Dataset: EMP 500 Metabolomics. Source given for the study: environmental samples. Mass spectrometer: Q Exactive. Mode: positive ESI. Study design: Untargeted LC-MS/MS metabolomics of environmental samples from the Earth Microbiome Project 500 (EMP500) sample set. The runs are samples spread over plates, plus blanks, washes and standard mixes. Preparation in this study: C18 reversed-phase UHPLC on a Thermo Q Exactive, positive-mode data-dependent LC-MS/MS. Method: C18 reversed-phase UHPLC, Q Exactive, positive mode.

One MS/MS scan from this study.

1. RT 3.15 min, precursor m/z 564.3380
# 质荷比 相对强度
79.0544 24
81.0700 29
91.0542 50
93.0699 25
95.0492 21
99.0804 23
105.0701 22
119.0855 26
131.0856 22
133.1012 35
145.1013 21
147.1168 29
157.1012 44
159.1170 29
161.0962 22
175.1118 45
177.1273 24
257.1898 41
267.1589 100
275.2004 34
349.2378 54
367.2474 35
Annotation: Likely formula C27H46O11 ([M+NH4]+, ion C27H50NO11+). Confidence 0.91.
Fragment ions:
79.0544 C6H7+
81.0700 C6H9+
91.0542 C7H7+
93.0699 C7H9+
95.0492 C6H7O+
99.0804 C6H11O+
105.0701 C8H9+
119.0855 C9H11+
131.0856 C10H11+
133.1012 C10H13+
145.1013 C11H13+
147.1168 C11H15+
157.1012 C12H13+
159.1170 C12H15+
161.0962 C11H13O+
175.1118 C12H15O+
177.1273 C12H17O+
257.1898 C18H25O+
267.1589 C15H23O4+
275.2004 C18H27O2+
367.2474 C21H35O5+
